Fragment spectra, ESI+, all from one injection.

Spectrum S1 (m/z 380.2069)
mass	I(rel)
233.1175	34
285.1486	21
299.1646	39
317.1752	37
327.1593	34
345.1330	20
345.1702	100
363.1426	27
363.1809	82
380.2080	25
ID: Likely formula C20H26O6 ([M+NH4]+, ion C20H30NO6+). Confidence 0.98. Elutes at 402 s.
Assigned peaks: m/z 380.2080 precursor; m/z 363.1809 C20H27O6+; m/z 345.1702 C20H25O5+; m/z 327.1593 C20H23O4+; m/z 317.1752 C19H25O4+; m/z 299.1646 C19H23O3+; m/z 285.1486 C18H21O3+; m/z 233.1175 C14H17O3+

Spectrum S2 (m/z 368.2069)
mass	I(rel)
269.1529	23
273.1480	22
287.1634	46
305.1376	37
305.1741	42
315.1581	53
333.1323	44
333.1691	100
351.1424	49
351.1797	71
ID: Likely formula C19H26O6 ([M+NH4]+, ion C19H30NO6+). Confidence 0.98. Elutes at 398 s.
Assigned peaks: m/z 351.1797 C19H27O6+; m/z 333.1691 C19H25O5+; m/z 273.1480 C17H21O3+

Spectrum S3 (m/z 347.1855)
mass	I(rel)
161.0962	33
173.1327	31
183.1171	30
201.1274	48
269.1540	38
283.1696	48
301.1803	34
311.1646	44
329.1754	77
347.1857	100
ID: The ion is C20H27O5+. Confidence 1.00. Elutes at 399 s.
Assigned peaks: m/z 347.1857 precursor; m/z 329.1754 C20H25O4+; m/z 311.1646 C20H23O3+; m/z 301.1803 C19H25O3+; m/z 283.1696 C19H23O2+; m/z 269.1540 C18H21O2+; m/z 201.1274 C14H17O+; m/z 183.1171 C14H15+; m/z 173.1327 C13H17+; m/z 161.0962 C11H13O+

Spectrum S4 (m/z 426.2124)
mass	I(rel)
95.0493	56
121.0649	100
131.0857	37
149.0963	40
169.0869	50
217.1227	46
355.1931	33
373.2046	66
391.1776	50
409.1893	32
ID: Likely formula C21H28O8 ([M+NH4]+, ion C21H32NO8+). Confidence 0.97. Elutes at 399 s.
Assigned peaks: m/z 217.1227 C14H17O2+; m/z 169.0869 C9H13O3+; m/z 121.0649 C8H9O+; m/z 95.0493 C6H7O+

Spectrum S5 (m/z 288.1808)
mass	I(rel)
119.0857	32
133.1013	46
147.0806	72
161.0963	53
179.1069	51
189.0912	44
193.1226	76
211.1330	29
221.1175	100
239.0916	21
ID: Likely formula C14H22O5 ([M+NH4]+, ion C14H26NO5+). Confidence 0.98. Elutes at 403 s.
Assigned peaks: m/z 221.1175 C13H17O3+; m/z 211.1330 C12H19O3+; m/z 193.1226 C12H17O2+; m/z 189.0912 C12H13O2+; m/z 179.1069 C11H15O2+; m/z 161.0963 C11H13O+; m/z 147.0806 C10H11O+; m/z 119.0857 C9H11+

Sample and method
Source given for the study: Ocean Environmental Samples
MS platform: Q Exactive
Setting: ocean, CCE P2107 cruise
Method: Q Exactive
Study: 220420 CCEP2107JA EnvMetabOrbi
Accession: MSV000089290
